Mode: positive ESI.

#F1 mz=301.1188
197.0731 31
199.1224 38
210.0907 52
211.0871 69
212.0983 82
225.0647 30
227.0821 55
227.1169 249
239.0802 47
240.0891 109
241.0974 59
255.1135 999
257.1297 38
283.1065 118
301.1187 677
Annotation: The ion is C16H17N2O4+. Possibly formed in the source. Confidence 1.00. RT 0.4 min.
Peak formulas, by exact mass: 301.1187: precursor; 283.1065: C16H15N2O3+; 255.1135: C15H15N2O2+; 241.0974: C14H13N2O2+; 240.0891: C14H12N2O2+•; 227.0821: C13H11N2O2+; 211.0871: C13H11N2O+; 210.0907: C14H12NO+

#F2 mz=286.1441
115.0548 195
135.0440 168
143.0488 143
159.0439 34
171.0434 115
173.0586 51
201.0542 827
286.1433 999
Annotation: [M+H]+, C17H19NO3, O=C(C=CC=Cc1ccc2c(c1)OCO2)N1CCCCC1, Piperine [level 2] A positional isomer or stereoisomer could give the same spectrum. RT 0.6 min.
Peak formulas, by exact mass: 286.1433: precursor; 201.0542: C12H9O3+ (*C(=O)C=CC=Cc1ccc2c(c1)OCO2); 171.0434: C11H7O2+; 159.0439: C10H7O2+; 143.0488: C10H7O+; 135.0440: C8H7O2+; 115.0548: C9H7+

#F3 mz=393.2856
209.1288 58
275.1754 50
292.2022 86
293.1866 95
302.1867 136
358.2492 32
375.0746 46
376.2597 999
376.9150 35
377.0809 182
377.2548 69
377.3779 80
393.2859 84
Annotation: The ion is C21H37N4O3+. Class: Benzene and substituted derivatives. Confidence 0.97. RT 0.7 min.
Peak formulas, by exact mass: 393.2859: precursor; 377.2548: C20H33N4O3+; 376.2597: C21H34N3O3+; 302.1867: C19H26O3+•; 293.1866: C16H25N2O3+; 292.2022: C16H26N3O2+; 275.1754: C16H23N2O2+; 209.1288: C11H17N2O2+

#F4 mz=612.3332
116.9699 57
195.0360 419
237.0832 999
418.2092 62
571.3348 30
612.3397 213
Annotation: No confident match or formula. RT 0.7 min.

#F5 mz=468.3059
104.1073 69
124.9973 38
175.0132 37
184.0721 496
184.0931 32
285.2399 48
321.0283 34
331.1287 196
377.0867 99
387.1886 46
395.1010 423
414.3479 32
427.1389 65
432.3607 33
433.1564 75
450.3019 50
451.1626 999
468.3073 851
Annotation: LPC 14:0, C22H46NO7P, [M+H]+; lysophosphatidylcholine by its class-specific fragments. RT 1.0 min.
Peak formulas, by exact mass: 468.3073: precursor; 104.1073: C5H14NO+

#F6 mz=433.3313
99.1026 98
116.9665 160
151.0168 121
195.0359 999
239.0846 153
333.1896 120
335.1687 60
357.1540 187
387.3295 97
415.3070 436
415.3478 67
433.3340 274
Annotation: Unknown. RT 1.2 min.

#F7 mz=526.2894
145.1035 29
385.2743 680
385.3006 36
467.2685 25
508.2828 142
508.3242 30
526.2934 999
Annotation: lysophosphatidylethanolamine; LPE 22:6; C27H44NO7P; [M+H]+. Double-bond position and branching are not determined. RT 1.3 min.
Peak formulas, by exact mass: 526.2934: precursor; 508.2828: C27H43NO6P+; 385.2743: C25H37O3+

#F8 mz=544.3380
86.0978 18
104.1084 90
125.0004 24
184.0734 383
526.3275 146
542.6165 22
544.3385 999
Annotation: Fragments are those of a lysophosphatidylcholine. Mass fits LPC 20:4, C28H50NO7P, as [M+H]+. Double-bond position and branching are not determined. RT 1.4 min.
Peak formulas, by exact mass: 544.3385: precursor; 526.3275: C28H49NO6P+; 184.0734: C5H15NO4P+; 125.0004: C2H6O4P+

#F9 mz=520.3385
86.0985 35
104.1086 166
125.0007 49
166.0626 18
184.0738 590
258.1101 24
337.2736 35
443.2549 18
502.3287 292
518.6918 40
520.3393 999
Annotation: [M+H]+ of LPC 18:2, C26H50NO7P (rule-based lipid annotation). RT 1.4 min.
Peak formulas, by exact mass: 520.3393: precursor; 502.3287: C26H49NO6P+; 337.2736: C21H37O3+; 258.1101: C8H21NO6P+; 184.0738: C5H15NO4P+; 125.0007: C2H6O4P+

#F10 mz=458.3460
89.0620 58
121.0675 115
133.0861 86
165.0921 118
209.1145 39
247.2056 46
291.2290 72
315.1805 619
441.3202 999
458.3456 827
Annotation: C25H48NO6+; most likely C25H44O6 as [M+NH4]+. No structure assigned. Class: Benzene and substituted derivatives. Confidence 0.99. RT 1.6 min.
Possible structures for C25H44O6 [M+NH4]+ (probability): CCCCCCC(C)(C)c1ccc(OCCOCCOCCOCCOCCO)cc1 (0.50); CCCCCCCCCc1ccc(OCCOCCOCCOCCOCCO)cc1 (0.06); CCC(C)CCC(CC)c1ccc(OCCOCCOCCOCCOCCO)cc1 (0.04); CCCCCC(C)(CC)c1ccc(OCCOCCOCCOCCOCCO)cc1 (0.04); something else (0.36)
Peak formulas, by exact mass: 458.3456: precursor; 441.3202: C25H45O6+; 315.1805: C16H27O6+; 247.2056: C17H27O+; 165.0921: C10H13O2+

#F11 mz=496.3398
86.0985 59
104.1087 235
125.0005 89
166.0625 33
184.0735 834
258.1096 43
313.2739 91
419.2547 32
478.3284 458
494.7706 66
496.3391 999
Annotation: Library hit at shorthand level: LPC 16:0 | C24H50NO7P | [M+H]+. RT 1.6 min.
Peak formulas, by exact mass: 496.3391: precursor; 478.3284: C24H49NO6P+; 419.2547: C21H40O6P+; 313.2739: C19H37O3+; 258.1096: C8H21NO6P+; 184.0735: C5H15NO4P+; 166.0625: C5H13NO3P+; 125.0005: C2H6O4P+

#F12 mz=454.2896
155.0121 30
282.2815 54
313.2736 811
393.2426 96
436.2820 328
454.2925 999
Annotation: Lipid: LPE 16:0 (C21H44NO7P, [M+H]+). RT 1.8 min.
Peak formulas, by exact mass: 454.2925: precursor; 436.2820: C21H43NO6P+; 393.2426: C19H38O6P+; 313.2736: C19H37O3+; 282.2815: C18H36NO+

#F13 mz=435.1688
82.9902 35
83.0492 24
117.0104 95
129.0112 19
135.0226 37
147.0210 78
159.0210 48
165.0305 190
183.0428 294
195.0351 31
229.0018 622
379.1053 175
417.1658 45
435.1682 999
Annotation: C19H33O7P2+; most likely C19H32O7P2 as [M+H]+. No structure assigned. Class: Benzene and substituted derivatives. Confidence 0.95. RT 1.9 min.
Possible structures for C19H32O7P2 [M+H]+ (probability): CC(C)(C)c1ccc(OP2OCC(CO)(COP(O)O)CO2)c(C(C)(C)C)c1 (in silico) (0.20); something else (0.80)
Peak formulas, by exact mass: 435.1682: precursor; 229.0018: C5H11O6P2+; 165.0305: C5H10O4P+; 159.0210: C6H8O3P+; 147.0210: C5H8O3P+; 82.9902: H4O3P+

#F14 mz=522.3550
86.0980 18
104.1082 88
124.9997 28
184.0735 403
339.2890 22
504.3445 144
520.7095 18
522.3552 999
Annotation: Fragments are those of a lysophosphatidylcholine. Mass fits LPC 18:1, C26H52NO7P, as [M+H]+. The chain is known only by its carbons and double bonds. RT 1.9 min.
Peak formulas, by exact mass: 522.3552: precursor; 504.3445: C26H51NO6P+; 339.2890: C21H39O3+; 184.0735: C5H15NO4P+; 124.9997: C2H6O4P+; 104.1082: C5H14NO+

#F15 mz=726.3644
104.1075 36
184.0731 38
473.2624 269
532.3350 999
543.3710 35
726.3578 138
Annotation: Unassigned. RT 2.1 min.

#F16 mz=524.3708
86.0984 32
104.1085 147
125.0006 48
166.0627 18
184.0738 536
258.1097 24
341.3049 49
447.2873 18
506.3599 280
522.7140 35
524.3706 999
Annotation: Fragments are those of a lysophosphatidylcholine. Mass fits LPC 18:0, C26H54NO7P, as [M+H]+. RT 2.4 min.
Peak formulas, by exact mass: 524.3706: precursor; 506.3599: C26H53NO6P+; 341.3049: C21H41O3+; 258.1097: C8H21NO6P+; 184.0738: C5H15NO4P+; 125.0006: C2H6O4P+

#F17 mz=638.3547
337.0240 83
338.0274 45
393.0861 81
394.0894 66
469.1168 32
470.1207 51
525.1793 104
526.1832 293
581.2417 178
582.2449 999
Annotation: Not annotated. RT 2.7 min.

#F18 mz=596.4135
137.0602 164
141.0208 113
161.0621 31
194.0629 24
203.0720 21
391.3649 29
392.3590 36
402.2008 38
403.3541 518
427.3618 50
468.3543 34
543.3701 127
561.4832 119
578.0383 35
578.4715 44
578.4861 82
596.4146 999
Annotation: Unassigned. RT 2.9 min.

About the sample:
Species named by the depositors: Homo sapiens/Rattus norvegicus
Run details: method: QTOF positive mode
Title: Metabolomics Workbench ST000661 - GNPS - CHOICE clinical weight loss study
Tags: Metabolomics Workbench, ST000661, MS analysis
